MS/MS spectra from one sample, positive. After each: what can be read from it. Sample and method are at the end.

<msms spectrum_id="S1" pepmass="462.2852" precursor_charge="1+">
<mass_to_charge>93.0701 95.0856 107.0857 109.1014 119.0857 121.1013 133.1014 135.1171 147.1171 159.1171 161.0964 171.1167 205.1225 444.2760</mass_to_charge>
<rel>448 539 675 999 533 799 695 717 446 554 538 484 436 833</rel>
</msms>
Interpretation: The ion is C26H40NO6+. tR 10.0 min.
Assigned peaks: 444.2760 C26H38NO5+; 205.1225 C13H17O2+; 171.1167 C13H15+; 161.0964 C11H13O+; 159.1171 C12H15+; 147.1171 C11H15+; 135.1171 C10H15+; 133.1014 C10H13+; 121.1013 C9H13+; 119.0857 C9H11+; 109.1014 C8H13+; 107.0857 C8H11+; 95.0856 C7H11+; 93.0701 C7H9+

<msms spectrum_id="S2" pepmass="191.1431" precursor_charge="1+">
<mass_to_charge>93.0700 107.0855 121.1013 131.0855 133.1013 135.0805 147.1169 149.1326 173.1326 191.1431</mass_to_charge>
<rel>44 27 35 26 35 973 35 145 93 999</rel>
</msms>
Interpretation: The ion is C13H19O+. tR 9.9 min.
Assigned peaks: 191.1431 C13H19O+ precursor; 173.1326 C13H17+; 149.1326 C11H17+; 135.0805 C9H11O+; 93.0700 C7H9+

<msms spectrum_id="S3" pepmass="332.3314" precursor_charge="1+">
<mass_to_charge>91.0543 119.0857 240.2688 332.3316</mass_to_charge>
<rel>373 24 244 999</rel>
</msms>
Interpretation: [M]+ of C23H42N: Benzyl-dimethyl-tetradecylammonium, CCCCCCCCCCCCCC[N+](C)(C)Cc1ccccc1, or an isomer much like it. Class: Benzene and substituted derivatives. tR 10.1 min.
Assigned peaks: 332.3316 C23H42N+ precursor; 240.2688 C16H34N+; 119.0857 C9H11+; 91.0543 C7H7+
Structure candidates for C23H42N [M]+, most likely first: Benzyl-dimethyl-tetradecylammonium, CCCCCCCCCCCCCC[N+](C)(C)Cc1ccccc1 (0.99); other (0.01)

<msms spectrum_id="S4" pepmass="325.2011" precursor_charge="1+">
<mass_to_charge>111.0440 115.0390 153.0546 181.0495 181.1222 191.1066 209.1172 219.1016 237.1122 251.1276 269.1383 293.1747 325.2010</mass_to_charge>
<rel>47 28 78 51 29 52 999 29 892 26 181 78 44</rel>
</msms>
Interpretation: Ion formula probably C18H29O5+. tR 10.0 min.
Assigned peaks: 325.2010 C18H29O5+ precursor; 293.1747 C17H25O4+; 269.1383 C14H21O5+; 237.1122 C13H17O4+; 209.1172 C12H17O3+; 191.1066 C12H15O2+; 181.0495 C9H9O4+; 153.0546 C8H9O3+; 111.0440 C6H7O2+

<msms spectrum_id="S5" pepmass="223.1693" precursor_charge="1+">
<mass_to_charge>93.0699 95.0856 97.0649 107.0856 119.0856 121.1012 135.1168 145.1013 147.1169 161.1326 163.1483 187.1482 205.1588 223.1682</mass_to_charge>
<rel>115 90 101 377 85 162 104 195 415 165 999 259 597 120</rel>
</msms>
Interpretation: The ion is C14H23O2+. tR 9.5 min.
Assigned peaks: 223.1682 C14H23O2+ precursor; 205.1588 C14H21O+; 187.1482 C14H19+; 163.1483 C12H19+; 161.1326 C12H17+; 147.1169 C11H15+; 145.1013 C11H13+; 135.1168 C10H15+; 121.1012 C9H13+; 119.0856 C9H11+; 107.0856 C8H11+; 97.0649 C6H9O+; 95.0856 C7H11+; 93.0699 C7H9+

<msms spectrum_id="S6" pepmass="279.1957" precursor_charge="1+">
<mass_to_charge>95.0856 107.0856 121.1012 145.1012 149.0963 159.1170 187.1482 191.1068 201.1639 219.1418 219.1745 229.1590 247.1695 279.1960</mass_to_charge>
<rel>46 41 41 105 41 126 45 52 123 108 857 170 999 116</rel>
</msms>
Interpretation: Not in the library, but it fragments like Methyl jasmonate (CCC=CCC1C(=O)CCC1CC(=O)OC) offset by +54.0470 = +C4H6. (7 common, 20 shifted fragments) Likely C17H26O3, observed as [M+H]+. The formula is firmer than the structure. tR 10.2 min.
Assigned peaks: 279.1960 C17H27O3+ precursor; 247.1695 C16H23O2+; 229.1590 C16H21O+; 219.1745 C15H23O+; 201.1639 C15H21+; 191.1068 C12H15O2+; 187.1482 C14H19+; 159.1170 C12H15+; 149.0963 C10H13O+; 145.1012 C11H13+; 121.1012 C9H13+; 107.0856 C8H11+; 95.0856 C7H11+

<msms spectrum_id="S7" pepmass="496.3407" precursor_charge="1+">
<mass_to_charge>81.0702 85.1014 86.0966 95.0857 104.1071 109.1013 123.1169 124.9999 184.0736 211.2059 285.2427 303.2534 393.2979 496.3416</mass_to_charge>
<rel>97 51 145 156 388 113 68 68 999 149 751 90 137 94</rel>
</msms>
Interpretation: LPC 16:0, C24H50NO7P, [M+H]+; lysophosphatidylcholine by its class-specific fragments. tR 10.0 min.
Assigned peaks: 496.3416 C24H51NO7P+ precursor; 303.2534 C17H35O4+; 285.2427 C17H33O3+; 211.2059 C14H27O+; 184.0736 C5H15NO4P+; 124.9999 C2H6O4P+; 123.1169 C9H15+; 109.1013 C8H13+; 104.1071 C5H14NO+; 95.0857 C7H11+; 86.0966 C5H12N+; 85.1014 C6H13+; 81.0702 C6H9+

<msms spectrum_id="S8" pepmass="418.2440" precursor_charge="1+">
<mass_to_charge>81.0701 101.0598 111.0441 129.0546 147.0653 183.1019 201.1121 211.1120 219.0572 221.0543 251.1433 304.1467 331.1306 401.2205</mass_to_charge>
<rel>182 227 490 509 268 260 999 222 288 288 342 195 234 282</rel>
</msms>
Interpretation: The ion is C20H36NO8+. tR 9.4 min.
Assigned peaks: 211.1120 C15H15O+; 201.1121 C10H17O4+; 183.1019 C10H15O3+; 147.0653 C6H11O4+; 129.0546 C6H9O3+; 111.0441 C6H7O2+; 101.0598 C5H9O2+; 81.0701 C6H9+

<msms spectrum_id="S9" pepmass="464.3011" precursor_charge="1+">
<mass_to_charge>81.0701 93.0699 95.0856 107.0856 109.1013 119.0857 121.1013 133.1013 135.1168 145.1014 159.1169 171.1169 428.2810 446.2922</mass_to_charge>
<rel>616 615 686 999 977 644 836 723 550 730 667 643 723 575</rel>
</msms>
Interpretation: The ion is C26H42NO6+. tR 9.8 min.
Assigned peaks: 428.2810 C26H38NO4+; 171.1169 C13H15+; 159.1169 C12H15+; 145.1014 C11H13+; 135.1168 C10H15+; 133.1013 C10H13+; 121.1013 C9H13+; 119.0857 C9H11+; 109.1013 C8H13+; 107.0856 C8H11+; 95.0856 C7H11+; 93.0699 C7H9+; 81.0701 C6H9+

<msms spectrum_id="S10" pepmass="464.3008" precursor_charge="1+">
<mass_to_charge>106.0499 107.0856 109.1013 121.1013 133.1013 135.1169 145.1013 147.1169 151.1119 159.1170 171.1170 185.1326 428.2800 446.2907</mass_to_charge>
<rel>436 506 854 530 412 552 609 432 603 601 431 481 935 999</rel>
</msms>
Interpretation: The ion is C26H42NO6+. tR 9.9 min.
Assigned peaks: 446.2907 C26H40NO5+; 428.2800 C26H38NO4+; 185.1326 C14H17+; 171.1170 C13H15+; 159.1170 C12H15+; 151.1119 C10H15O+; 147.1169 C11H15+; 145.1013 C11H13+; 135.1169 C10H15+; 133.1013 C10H13+; 121.1013 C9H13+; 109.1013 C8H13+; 107.0856 C8H11+; 106.0499 C3H8NO3+

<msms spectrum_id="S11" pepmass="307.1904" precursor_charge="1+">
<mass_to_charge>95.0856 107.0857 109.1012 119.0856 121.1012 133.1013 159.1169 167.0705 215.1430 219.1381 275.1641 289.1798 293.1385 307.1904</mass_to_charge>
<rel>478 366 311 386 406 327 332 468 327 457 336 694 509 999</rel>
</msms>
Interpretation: The ion is C18H27O4+. tR 9.6 min.
Assigned peaks: 307.1904 C18H27O4+ precursor; 289.1798 C18H25O3+; 275.1641 C17H23O3+; 219.1381 C14H19O2+; 215.1430 C15H19O+; 167.0705 C9H11O3+; 159.1169 C12H15+; 133.1013 C10H13+; 121.1012 C9H13+; 119.0856 C9H11+; 109.1012 C8H13+; 107.0857 C8H11+; 95.0856 C7H11+

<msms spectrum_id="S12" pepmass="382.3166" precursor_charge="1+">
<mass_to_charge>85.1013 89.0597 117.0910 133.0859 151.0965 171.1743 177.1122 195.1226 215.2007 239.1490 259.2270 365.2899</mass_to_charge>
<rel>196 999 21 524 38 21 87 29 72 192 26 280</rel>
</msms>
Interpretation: Ion C19H44NO6+, likely [M+NH4]+ of C19H40O6; structure open. Class: Organooxygen compounds. tR 9.9 min.
Assigned peaks: 365.2899 C19H41O6+; 239.1490 C10H23O6+; 177.1122 C8H17O4+; 133.0859 C6H13O3+; 89.0597 C4H9O2+; 85.1013 C6H13+
Structure candidates for C19H40O6 [M+NH4]+, most likely first: 3,6,9,12,15-Pentaoxatetracosan-1-ol, CCCCCCCCCOCCOCCOCCOCCOCCO (0.30); CC(C)CCCCCCOCCOCCOCCOCCOCCO (0.05); CCCCCC(C)CCOCCOCCOCCOCCOCCO (0.03); other (0.62)

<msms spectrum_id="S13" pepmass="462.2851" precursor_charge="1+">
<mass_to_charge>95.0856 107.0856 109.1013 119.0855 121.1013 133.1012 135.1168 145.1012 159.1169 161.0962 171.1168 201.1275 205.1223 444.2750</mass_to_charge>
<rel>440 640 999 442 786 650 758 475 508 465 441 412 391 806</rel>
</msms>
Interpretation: The ion is C26H40NO6+. tR 9.8 min.
Assigned peaks: 444.2750 C26H38NO5+; 205.1223 C13H17O2+; 201.1275 C14H17O+; 171.1168 C13H15+; 161.0962 C11H13O+; 159.1169 C12H15+; 145.1012 C11H13+; 135.1168 C10H15+; 133.1012 C10H13+; 121.1013 C9H13+; 119.0855 C9H11+; 109.1013 C8H13+; 107.0856 C8H11+; 95.0856 C7H11+

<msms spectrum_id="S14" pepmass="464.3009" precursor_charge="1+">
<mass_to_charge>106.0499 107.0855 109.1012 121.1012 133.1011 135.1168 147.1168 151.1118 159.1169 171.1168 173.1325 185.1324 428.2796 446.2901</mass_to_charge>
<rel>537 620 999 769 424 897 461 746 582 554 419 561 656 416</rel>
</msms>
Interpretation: The ion is C26H42NO6+. tR 9.4 min.
Assigned peaks: 446.2901 C26H40NO5+; 428.2796 C26H38NO4+; 185.1324 C14H17+; 173.1325 C13H17+; 171.1168 C13H15+; 159.1169 C12H15+; 151.1118 C10H15O+; 147.1168 C11H15+; 135.1168 C10H15+; 133.1011 C10H13+; 121.1012 C9H13+; 109.1012 C8H13+; 107.0855 C8H11+; 106.0499 C3H8NO3+

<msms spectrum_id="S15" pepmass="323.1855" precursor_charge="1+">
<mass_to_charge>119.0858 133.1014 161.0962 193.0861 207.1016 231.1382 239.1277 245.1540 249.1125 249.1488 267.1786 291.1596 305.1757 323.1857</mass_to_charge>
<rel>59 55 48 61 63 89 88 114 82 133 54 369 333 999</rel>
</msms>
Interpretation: Ion C18H27O5+, likely [M+H]+ of C18H26O5; structure open. tR 10.0 min.
Assigned peaks: 323.1857 C18H27O5+ precursor; 305.1757 C18H25O4+; 291.1596 C17H23O4+; 249.1488 C15H21O3+; 249.1125 C14H17O4+; 245.1540 C16H21O2+; 239.1277 C13H19O4+; 231.1382 C15H19O2+; 207.1016 C12H15O3+; 193.0861 C11H13O3+; 161.0962 C11H13O+; 133.1014 C10H13+; 119.0858 C9H11+

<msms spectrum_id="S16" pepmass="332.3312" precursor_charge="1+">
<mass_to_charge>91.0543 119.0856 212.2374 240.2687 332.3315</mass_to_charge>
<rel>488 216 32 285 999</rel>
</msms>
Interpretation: The ion is C23H42N+. Class: Benzene and substituted derivatives. tR 10.0 min.
Assigned peaks: 332.3315 C23H42N+ precursor; 240.2687 C16H34N+; 212.2374 C14H30N+; 119.0856 C9H11+; 91.0543 C7H7+

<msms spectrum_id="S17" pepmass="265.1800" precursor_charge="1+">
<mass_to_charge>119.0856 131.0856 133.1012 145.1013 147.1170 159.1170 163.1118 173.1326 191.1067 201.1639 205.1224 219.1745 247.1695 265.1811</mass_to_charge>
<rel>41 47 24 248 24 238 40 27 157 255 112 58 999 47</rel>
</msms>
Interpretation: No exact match. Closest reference: parthenolide, C=C1C(=O)OC2C1CCC(C)=CCCC1(C)OC21 ([M+H]+ 249.1485), shifted by +16.0313 (+CH4). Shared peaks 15, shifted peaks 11. That gives C16H24O3 ([M+H]+). The formula is firmer than the structure. tR 9.4 min.
Assigned peaks: 265.1811 C16H25O3+ precursor; 247.1695 C16H23O2+; 219.1745 C15H23O+; 205.1224 C13H17O2+; 201.1639 C15H21+; 191.1067 C12H15O2+; 173.1326 C13H17+; 163.1118 C11H15O+; 159.1170 C12H15+; 147.1170 C11H15+; 145.1013 C11H13+; 133.1012 C10H13+; 131.0856 C10H11+; 119.0856 C9H11+

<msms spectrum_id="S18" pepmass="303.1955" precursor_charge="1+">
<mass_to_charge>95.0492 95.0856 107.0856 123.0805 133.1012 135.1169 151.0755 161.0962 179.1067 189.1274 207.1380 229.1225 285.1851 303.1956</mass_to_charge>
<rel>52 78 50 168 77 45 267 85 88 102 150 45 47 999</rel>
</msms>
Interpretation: The ion is C19H27O3+. tR 9.8 min.
Assigned peaks: 303.1956 C19H27O3+ precursor; 285.1851 C19H25O2+; 229.1225 C15H17O2+; 207.1380 C13H19O2+; 189.1274 C13H17O+; 179.1067 C11H15O2+; 161.0962 C11H13O+; 151.0755 C9H11O2+; 135.1169 C10H15+; 133.1012 C10H13+; 123.0805 C8H11O+; 107.0856 C8H11+; 95.0856 C7H11+; 95.0492 C6H7O+

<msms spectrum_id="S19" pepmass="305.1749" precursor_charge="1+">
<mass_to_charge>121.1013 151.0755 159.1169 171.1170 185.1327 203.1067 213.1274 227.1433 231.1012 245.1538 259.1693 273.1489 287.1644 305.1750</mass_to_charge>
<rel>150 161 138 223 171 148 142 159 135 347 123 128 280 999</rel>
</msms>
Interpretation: The ion is C18H25O4+. tR 9.4 min.
Assigned peaks: 305.1750 C18H25O4+ precursor; 287.1644 C18H23O3+; 273.1489 C17H21O3+; 259.1693 C17H23O2+; 245.1538 C16H21O2+; 231.1012 C14H15O3+; 227.1433 C16H19O+; 213.1274 C15H17O+; 203.1067 C13H15O2+; 185.1327 C14H17+; 171.1170 C13H15+; 159.1169 C12H15+; 151.0755 C9H11O2+; 121.1013 C9H13+

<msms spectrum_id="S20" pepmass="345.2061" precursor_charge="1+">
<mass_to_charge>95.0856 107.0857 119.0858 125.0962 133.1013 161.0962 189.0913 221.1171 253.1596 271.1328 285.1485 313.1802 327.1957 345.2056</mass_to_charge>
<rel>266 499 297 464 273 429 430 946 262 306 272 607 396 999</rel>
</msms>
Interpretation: The ion is C21H29O4+. tR 9.5 min.
Assigned peaks: 345.2056 C21H29O4+ precursor; 327.1957 C21H27O3+; 313.1802 C20H25O3+; 285.1485 C18H21O3+; 271.1328 C17H19O3+; 253.1596 C18H21O+; 221.1171 C13H17O3+; 189.0913 C12H13O2+; 161.0962 C11H13O+; 133.1013 C10H13+; 125.0962 C8H13O+; 119.0858 C9H11+; 107.0857 C8H11+; 95.0856 C7H11+

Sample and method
Source given for the study: Ocean Environmental Samples
Instrument: Q Exactive
Method: Q Exactive LC-MS
Dataset: 220420 PlumesBlooms EnvMetabOrbi
